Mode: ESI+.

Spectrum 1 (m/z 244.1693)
m=77.0377 i=1.00 <C6H5+ (C10H17NO lost)>
m=78.0466 i=0.44 <C6H6+•>
m=79.0538 i=0.29 <C6H7+ (C10H15NO lost)>
m=80.0487 i=0.39 <C5H6N+ (C11H16O lost)>
m=91.0541 i=0.43 <C7H7+ (C9H15NO lost)>
m=98.9329 i=0.41
m=108.0812 i=0.24 <C7H10N+ (C9H12O lost)>
m=115.0547 i=0.57 <C9H7+ (C7H15NO lost)>
m=141.0696 i=0.44 <C11H9+ (C5H13NO lost)>
m=157.0659 i=0.29
Result: Ion formula probably C16H22NO+. Eluted at 0.9 min.
Structure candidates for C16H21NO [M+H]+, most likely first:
- Dienomycin C, CC1C(O)CCNC1C=CC=Cc1ccccc1, p=0.14
- other, p=0.86

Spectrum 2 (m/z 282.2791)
m=53.0386 i=0.20 <C4H5+>
m=55.0548 i=1.00 <C4H7+>
m=56.0496 i=0.93 <C3H6N+>
m=57.0700 i=0.35 <C4H9+>
m=65.0374 i=0.27
m=67.0549 i=0.33 <C5H7+>
m=68.0489 i=0.36 <C4H6N+>
m=69.0696 i=0.26 <C5H9+>
m=82.0657 i=0.37 <C5H8N+>
m=91.0535 i=0.28 <C7H7+ (C11H29NO lost)>
Result: The ion is C18H36NO+. Eluted at 1.0 min.

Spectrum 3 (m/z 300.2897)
m=55.0184 i=0.19 <C3H3O+>
m=55.0547 i=0.54 <C4H7+>
m=56.0493 i=1.00 <C3H6N+>
m=65.0387 i=0.16 <C5H5+>
m=67.0413 i=0.14
m=67.0529 i=0.36
m=77.0383 i=0.36 <C6H5+>
m=79.0538 i=0.75 <C6H7+>
m=115.0545 i=0.19
m=157.0991 i=0.17
Result: Ion C18H38NO2+, likely [M+H]+ of C18H37NO2; structure open. Eluted at 1.0 min.

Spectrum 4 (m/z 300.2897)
m=51.0235 i=0.42 <C4H3+>
m=55.0179 i=0.43 <C3H3O+>
m=55.0546 i=0.81 <C4H7+>
m=57.0699 i=0.73 <C4H9+>
m=65.0387 i=0.83 <C5H5+>
m=82.0647 i=1.00 <C5H8N+>
m=85.0835 i=0.46
m=95.0598 i=0.71
m=107.0717 i=0.52
m=171.0780 i=0.74
Result: The ion is C18H38NO2+. Eluted at 1.0 min.
Structure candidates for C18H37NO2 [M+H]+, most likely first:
- 3-dehydro-sphinganine, CCCCCCCCCCCCCCCC(=O)C(N)CO, p=0.11
- 2-aminoethyl hexadecanoate, CCCCCCCCCCCCCCCC(=O)OCCN, p=0.05
- other, p=0.84

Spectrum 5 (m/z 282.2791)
m=55.0542 i=0.52 <C4H7+>
m=58.0286 i=0.28 <C2H4NO+>
m=60.0449 i=0.26 <C2H6NO+>
m=69.0703 i=0.38 <C5H9+>
m=71.0844 i=0.34
m=79.0536 i=0.22 <C6H7+>
m=150.9470 i=0.21
m=252.2698 i=0.45 <C17H34N+ (CH2O lost)>
m=264.2665 i=0.33
m=282.2791 i=1.00 <precursor>
Result: The ion is C18H36NO+. Eluted at 1.0 min.

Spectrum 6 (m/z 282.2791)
m=53.0388 i=1.00 <C4H5+>
m=55.0546 i=0.97 <C4H7+>
m=65.0385 i=0.87 <C5H5+>
m=67.0425 i=0.65
m=67.0528 i=0.92
m=80.0500 i=0.44 <C5H6N+>
m=82.0645 i=0.48 <C5H8N+>
m=91.0547 i=0.53 <C7H7+ (C11H29NO lost)>
m=103.9457 i=0.48
m=105.0683 i=0.44
Result: The ion is C18H36NO+. Eluted at 1.1 min.

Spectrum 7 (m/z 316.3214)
m=57.0700 i=1.00 <C4H9+>
m=58.0648 i=0.48
m=70.0645 i=0.99
m=88.0752 i=0.99
m=89.0786 i=0.24
m=95.0829 i=0.20
m=102.0911 i=0.50
m=122.0970 i=0.19
m=145.1019 i=0.17
m=316.3196 i=0.19 <precursor>
Result: The ion is C19H42NO2+. Eluted at 1.2 min.

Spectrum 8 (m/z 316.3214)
m=55.0540 i=0.26 <C4H7+>
m=57.0699 i=1.00 <C4H9+>
m=70.0651 i=0.44
m=79.0548 i=0.33 <C6H7+>
m=84.9586 i=0.15
m=91.0541 i=0.31
m=105.0347 i=0.16
m=106.0715 i=0.22
m=130.0729 i=0.24
m=219.1139 i=0.22
Result: The ion is C19H42NO2+. Class: Fatty Acyls. Eluted at 1.2 min.

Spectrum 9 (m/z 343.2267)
m=69.0698 i=0.76 <C5H9+>
m=79.0538 i=0.74 <C6H7+>
m=81.0332 i=0.77 <C5H5O+>
m=105.0697 i=0.63 <C8H9+>
m=107.0505 i=0.46
m=118.0729 i=0.81
m=119.0845 i=1.00 <C9H11+>
m=133.0641 i=0.54 <C9H9O+>
m=157.0989 i=0.44
m=175.1121 i=0.53 <C12H15O+ (C10H16O2 lost)>
Result: The ion is C22H31O3+. Eluted at 1.4 min.

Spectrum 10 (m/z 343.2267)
m=67.0548 i=0.46 <C5H7+>
m=91.0545 i=0.99 <C7H7+>
m=93.0695 i=1.00 <C7H9+>
m=105.0703 i=0.41 <C8H9+>
m=117.0697 i=0.35 <C9H9+>
m=120.0898 i=0.31
m=124.0853 i=0.32
m=129.0696 i=0.32 <C10H9+>
m=147.0812 i=0.41 <C10H11O+ (C12H20O2 lost)>
m=153.0693 i=0.33 <C12H9+ (C10H22O3 lost)>
Result: The ion is C22H31O3+. Eluted at 1.5 min.

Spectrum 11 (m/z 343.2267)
m=55.0546 i=0.79 <C4H7+>
m=67.0533 i=0.25 <C5H7+>
m=79.0543 i=0.70 <C6H7+>
m=91.0546 i=1.00 <C7H7+>
m=105.0694 i=0.30 <C8H9+>
m=106.0803 i=0.34
m=108.0884 i=0.24
m=119.0828 i=0.34
m=129.0704 i=0.45 <C10H9+>
m=236.9993 i=0.23
Result: The ion is C22H31O3+. Eluted at 1.5 min.

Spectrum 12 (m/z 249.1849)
m=55.0543 i=1.00 <C4H7+ (C12H18O2 lost)>
m=67.0531 i=0.22
m=69.0332 i=0.18 <C4H5O+ (C12H20O lost)>
m=79.0547 i=0.29 <C6H7+ (C10H18O2 lost)>
m=81.0697 i=0.19 <C6H9+ (C10H16O2 lost)>
m=91.0539 i=0.21 <C7H7+ (C9H18O2 lost)>
m=109.0648 i=0.20 <C7H9O+ (C9H16O lost)>
m=117.0547 i=0.22
m=133.0888 i=0.17
m=160.1132 i=0.16
Result: The ion is C16H25O2+. Eluted at 1.7 min.

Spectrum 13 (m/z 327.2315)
m=67.0543 i=0.46 <C5H7+>
m=91.0538 i=1.00 <C7H7+>
m=115.0539 i=0.66 <C9H7+>
m=116.0615 i=0.42 <C9H8+•>
m=117.0691 i=0.29 <C9H9+>
m=127.0540 i=0.29 <C10H7+>
m=128.0612 i=0.44 <C10H8+•>
m=129.0700 i=0.27 <C10H9+ (C12H22O2 lost)>
m=142.0785 i=0.41 <C11H10+•>
m=144.0881 i=0.28
Result: The ion is C22H31O2+. Eluted at 1.8 min.

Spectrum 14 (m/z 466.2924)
m=62.0605 i=0.14 <C2H8NO+>
m=86.0968 i=0.12
m=89.0599 i=0.33 <C4H9O2+>
m=104.1069 i=0.83
m=111.1155 i=0.13
m=142.0250 i=0.11 <C6H6O4+•>
m=155.0103 i=0.23 <C3H8O5P+>
m=325.2747 i=1.00 <C20H37O3+ (C2H8NO4P lost)>
m=326.2745 i=0.24
m=343.1887 i=0.11 <C14H32O7P+ (C8H13N lost)>
Result: [M+H]+ of LPE 17:1, C22H44NO7P (rule-based lipid annotation). The chain is known only by its carbons and double bonds. Eluted at 2.0 min.

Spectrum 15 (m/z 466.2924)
m=62.0602 i=0.15 <C2H8NO+>
m=89.0595 i=0.17 <C4H9O2+>
m=104.1070 i=0.66
m=105.1087 i=0.12
m=134.1040 i=0.11
m=177.1101 i=0.09
m=294.2769 i=0.11
m=325.2715 i=1.00
m=326.2768 i=0.10
m=427.2805 i=0.11 <C20H44O7P+ (C2HN lost)>
Result: LPE 17:1, C22H44NO7P, [M+H]+; lysophosphatidylethanolamine by its class-specific fragments. Eluted at 2.0 min.

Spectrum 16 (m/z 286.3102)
m=55.0543 i=0.37 <C4H7+>
m=69.0690 i=0.58 <C5H9+>
m=71.0861 i=0.51 <C5H11+>
m=73.0279 i=0.23
m=85.0398 i=0.20
m=97.1004 i=0.26 <C7H13+ (C11H27NO lost)>
m=184.9044 i=0.33
m=247.8393 i=0.19
m=268.3002 i=1.00 <C18H38N+ (H2O lost)>
m=269.3010 i=0.42
Result: Ion C18H40NO+, likely [M+H]+ of C18H39NO; structure open. Eluted at 2.1 min.

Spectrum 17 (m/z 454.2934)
m=62.0596 i=0.25 <C2H8NO+>
m=83.0855 i=0.14 <C6H11+>
m=84.0889 i=0.10
m=89.0594 i=0.12 <C4H9O2+>
m=95.0863 i=0.11 <C7H11+>
m=102.0675 i=0.14
m=155.0101 i=0.10 <C3H8O5P+>
m=282.2758 i=0.10
m=283.2752 i=0.12
m=313.2730 i=1.00 <C19H37O3+ (C2H8NO4P lost)>
Result: LPE 16:0, C21H44NO7P, [M+H]+; lysophosphatidylethanolamine by its class-specific fragments. Eluted at 2.1 min.

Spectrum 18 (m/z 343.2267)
m=55.0184 i=0.44 <C3H3O+>
m=55.0545 i=1.00 <C4H7+>
m=79.0537 i=0.83 <C6H7+>
m=97.0624 i=0.34
m=105.0681 i=0.35
m=107.0849 i=0.71 <C8H11+>
m=119.0845 i=0.79 <C9H11+>
m=129.0693 i=0.62 <C10H9+>
m=156.0938 i=0.44 <C12H12+•>
m=213.1255 i=0.38
Result: The ion is C22H31O3+. Eluted at 2.1 min.
Structure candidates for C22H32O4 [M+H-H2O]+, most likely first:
- Iloprost, CC#CCC(C)C(O)C=CC1C(O)CC2CC(=CCCCC(=O)O)CC21, p=0.18
- other, p=0.82

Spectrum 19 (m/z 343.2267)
m=55.0543 i=0.48 <C4H7+>
m=79.0535 i=0.39 <C6H7+>
m=81.0694 i=0.38 <C6H9+>
m=91.0533 i=1.00 <C7H7+>
m=93.0707 i=0.80 <C7H9+>
m=107.0492 i=0.31 <C7H7O+>
m=133.0634 i=0.43
m=159.0775 i=0.28
m=185.1313 i=0.46 <C14H17+ (C8H14O3 lost)>
m=195.1162 i=0.51 <C15H15+ (C7H16O3 lost)>
Result: The ion is C22H31O3+. Eluted at 2.2 min.
Structure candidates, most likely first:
- Trimegestone, CC(O)C(=O)C1(C)CCC2C3CCC4=CC(=O)CCC4=C3CCC21C as [M+H]+, p=0.23
- Iloprost, CC#CCC(C)C(O)C=CC1C(O)CC2CC(=CCCCC(=O)O)CC21 as [M+H-H2O]+, p=0.04
- other, p=0.73

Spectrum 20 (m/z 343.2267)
m=56.0497 i=0.39
m=65.0384 i=0.37 <C5H5+>
m=77.0380 i=0.55 <C6H5+>
m=79.0543 i=1.00 <C6H7+>
m=91.0547 i=0.79 <C7H7+>
m=107.0504 i=0.70
m=119.0860 i=0.36 <C9H11+>
m=131.0509 i=0.47
m=157.0639 i=0.37 <C11H9O+ (C11H22O2 lost)>
m=173.0925 i=0.46
Result: The ion is C22H31O3+. Eluted at 2.2 min.

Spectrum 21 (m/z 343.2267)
m=55.0547 i=0.47 <C4H7+>
m=79.0566 i=0.26
m=81.0702 i=0.46 <C6H9+>
m=85.1004 i=0.20 <C6H13+>
m=91.0544 i=1.00 <C7H7+>
m=105.0658 i=0.25
m=128.0614 i=0.68 <C10H8+•>
m=131.0832 i=0.28
m=133.1004 i=0.25 <C10H13+>
m=167.0810 i=0.38
Result: The ion is C22H31O3+. Eluted at 2.3 min.

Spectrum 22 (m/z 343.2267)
m=57.0688 i=0.40
m=67.0549 i=0.41 <C5H7+>
m=69.0558 i=0.36
m=77.0393 i=0.38 <C6H5+>
m=79.0533 i=0.55 <C6H7+>
m=91.0540 i=1.00 <C7H7+>
m=141.0697 i=0.27 <C11H9+>
m=178.0745 i=0.25
m=182.1053 i=0.25
m=227.1413 i=0.26
Result: The ion is C22H31O3+. Eluted at 2.3 min.

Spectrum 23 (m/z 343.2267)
m=55.0188 i=0.63 <C3H3O+>
m=81.0336 i=0.94 <C5H5O+>
m=83.0487 i=1.00 <C5H7O+>
m=91.0546 i=0.60 <C7H7+>
m=121.0623 i=0.61
m=129.0691 i=0.76 <C10H9+>
m=143.0851 i=0.64 <C11H11+>
m=155.0843 i=0.60
m=169.1012 i=0.65 <C13H13+ (C9H18O3 lost)>
m=183.1171 i=0.65 <C14H15+ (C8H16O3 lost)>
Result: The ion is C22H31O3+. Eluted at 2.4 min.

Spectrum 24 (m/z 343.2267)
m=54.9540 i=0.41
m=55.0544 i=0.63 <C4H7+>
m=67.0545 i=0.45 <C5H7+>
m=69.0717 i=0.42
m=79.0550 i=0.41 <C6H7+>
m=91.0542 i=1.00 <C7H7+>
m=95.0846 i=0.43 <C7H11+>
m=127.0530 i=0.68
m=142.0765 i=0.66
m=156.0926 i=0.67 <C12H12+•>
Result: The ion is C22H31O3+. Eluted at 2.4 min.

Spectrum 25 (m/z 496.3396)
m=58.0628 i=0.25
m=86.0969 i=0.44 <C5H12N+>
m=87.0991 i=0.28
m=111.0536 i=0.18
m=125.0006 i=0.19 <C2H6O4P+>
m=153.0224 i=0.19
m=184.0741 i=1.00 <C5H15NO4P+>
m=185.0751 i=0.19
m=187.1131 i=0.24
m=275.9597 i=0.23
Result: [M+H]+ of LPC 16:0, C24H50NO7P (rule-based lipid annotation). Eluted at 2.4 min.

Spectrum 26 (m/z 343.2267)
m=67.0549 i=0.45 <C5H7+>
m=69.0336 i=0.43 <C4H5O+>
m=71.0503 i=0.49
m=77.0384 i=0.49 <C6H5+>
m=79.0534 i=0.51 <C6H7+>
m=88.0736 i=0.43
m=107.0850 i=0.56 <C8H11+>
m=131.0850 i=1.00 <C10H11+>
m=145.0335 i=0.43
m=171.1171 i=0.51 <C13H15+ (C9H16O3 lost)>
Result: The ion is C22H31O3+. Eluted at 2.4 min.

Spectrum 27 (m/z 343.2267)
m=68.0569 i=0.33
m=71.0488 i=0.61 <C4H7O+>
m=79.0552 i=0.38 <C6H7+>
m=91.0540 i=0.73 <C7H7+>
m=105.0690 i=1.00 <C8H9+>
m=115.0542 i=0.38 <C9H7+>
m=119.0828 i=0.53
m=127.0528 i=0.38
m=136.9892 i=0.51
m=142.0779 i=0.56 <C11H10+•>
Result: The ion is C22H31O3+. Eluted at 2.4 min.

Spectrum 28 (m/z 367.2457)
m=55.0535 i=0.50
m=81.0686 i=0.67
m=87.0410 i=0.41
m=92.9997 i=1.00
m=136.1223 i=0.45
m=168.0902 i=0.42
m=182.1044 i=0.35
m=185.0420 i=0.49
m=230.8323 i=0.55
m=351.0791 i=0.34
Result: Unassigned. Eluted at 2.5 min.

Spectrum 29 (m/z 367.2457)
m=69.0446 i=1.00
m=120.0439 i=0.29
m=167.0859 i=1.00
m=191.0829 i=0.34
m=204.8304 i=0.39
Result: Not annotated. Eluted at 2.5 min.

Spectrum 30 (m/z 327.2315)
m=55.0534 i=0.78 <C4H7+>
m=67.0554 i=0.73
m=81.0690 i=1.00 <C6H9+>
m=91.0543 i=0.53 <C7H7+>
m=105.0690 i=0.93 <C8H9+>
m=115.0528 i=0.69
m=129.0683 i=0.89
m=143.0835 i=0.69
m=145.1003 i=0.66 <C11H13+ (C11H18O2 lost)>
m=169.1004 i=0.57 <C13H13+ (C9H18O2 lost)>
Result: The ion is C22H31O2+. Eluted at 2.6 min.

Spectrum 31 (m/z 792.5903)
m=184.0732 i=1.00 <C5H15NO4P+>
m=185.0788 i=0.03
m=751.7076 i=0.04
m=792.5895 i=0.37 <precursor>
Result: ether phosphatidylcholine; PC O-38:6; C46H82NO7P; [M+H]+. Only the total of carbons and double bonds is known. Eluted at 2.7 min.

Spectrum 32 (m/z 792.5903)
m=60.0813 i=0.13 <C3H10N+>
m=86.0960 i=0.15 <C5H12N+>
m=184.0733 i=1.00 <C5H15NO4P+>
m=748.2544 i=0.07
m=757.5604 i=0.07
Result: ether phosphatidylcholine; PC O-38:6; C46H82NO7P; [M+H]+. Eluted at 2.7 min.

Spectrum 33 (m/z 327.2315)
m=56.0493 i=0.35
m=67.0541 i=0.41 <C5H7+>
m=77.0385 i=1.00 <C6H5+>
m=79.0547 i=0.38 <C6H7+>
m=81.0683 i=0.37
m=91.0546 i=0.95 <C7H7+>
m=105.0714 i=0.41
m=129.0680 i=0.90
m=143.0855 i=0.35 <C11H11+ (C11H20O2 lost)>
m=152.0615 i=0.44 <C12H8+•>
Result: The ion is C22H31O2+. Eluted at 2.8 min.
Structure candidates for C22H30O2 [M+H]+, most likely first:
- 3b-Hydroxydesogestrel, C#CC1(O)CCC2C3CCC4=CC(O)CCC4C3C(=C)CC21CC, p=0.14
- other, p=0.86

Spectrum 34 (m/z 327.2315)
m=79.0544 i=0.48 <C6H7+>
m=81.0690 i=0.31 <C6H9+>
m=91.0544 i=1.00 <C7H7+>
m=105.0693 i=0.63 <C8H9+>
m=107.0845 i=0.32
m=117.0685 i=0.55
m=131.0845 i=0.45 <C10H11+ (C12H20O2 lost)>
m=143.0848 i=0.34 <C11H11+ (C11H20O2 lost)>
m=168.0558 i=0.30
m=171.1166 i=0.43 <C13H15+ (C9H16O2 lost)>
Result: The ion is C22H31O2+. Eluted at 2.8 min.

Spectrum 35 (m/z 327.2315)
m=77.0386 i=0.44 <C6H5+>
m=79.0539 i=1.00 <C6H7+>
m=91.0544 i=0.27 <C7H7+>
m=95.0879 i=0.20
m=113.0582 i=0.19
m=117.0701 i=0.26 <C9H9+>
m=129.0691 i=0.44 <C10H9+ (C12H22O2 lost)>
m=131.0837 i=0.19
m=145.0374 i=0.17
m=269.8407 i=0.19
Result: The ion is C22H31O2+. Eluted at 2.8 min.
Structure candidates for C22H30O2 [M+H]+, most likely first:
- 3b-Hydroxydesogestrel, C#CC1(O)CCC2C3CCC4=CC(O)CCC4C3C(=C)CC21CC, p=0.13
- other, p=0.87

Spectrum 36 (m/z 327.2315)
m=55.0185 i=0.37 <C3H3O+>
m=55.0544 i=0.36 <C4H7+>
m=67.0548 i=1.00 <C5H7+>
m=71.0484 i=0.38 <C4H7O+>
m=91.0534 i=0.73 <C7H7+>
m=92.0697 i=0.34
m=93.0690 i=0.40 <C7H9+>
m=105.0699 i=0.54 <C8H9+>
m=117.0690 i=0.91 <C9H9+>
m=143.0873 i=0.33
Result: The ion is C22H31O2+. Eluted at 2.8 min.

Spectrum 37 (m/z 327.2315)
m=67.0536 i=0.80 <C5H7+>
m=79.0547 i=1.00 <C6H7+>
m=81.0681 i=0.43
m=82.0734 i=0.33
m=91.0545 i=0.52 <C7H7+>
m=105.0705 i=0.36 <C8H9+>
m=109.1016 i=0.64 <C8H13+>
m=131.0841 i=0.56
m=159.0804 i=0.33 <C11H11O+ (C11H20O lost)>
m=159.1162 i=0.34 <C12H15+ (C10H16O2 lost)>
Result: The ion is C22H31O2+. Eluted at 2.8 min.

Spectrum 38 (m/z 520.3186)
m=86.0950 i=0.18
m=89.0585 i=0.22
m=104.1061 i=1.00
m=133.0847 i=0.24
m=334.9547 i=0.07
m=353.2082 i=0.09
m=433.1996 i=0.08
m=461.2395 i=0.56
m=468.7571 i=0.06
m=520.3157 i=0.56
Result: No annotation. Eluted at 2.9 min.

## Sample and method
Species: Tunicata
Mass spectrometer: 6545 Q-TOF LC/MS
Preparation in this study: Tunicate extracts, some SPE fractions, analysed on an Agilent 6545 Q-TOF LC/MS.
Material: tunicate
Method: Agilent 6545 Q-TOF LC/MS
Study: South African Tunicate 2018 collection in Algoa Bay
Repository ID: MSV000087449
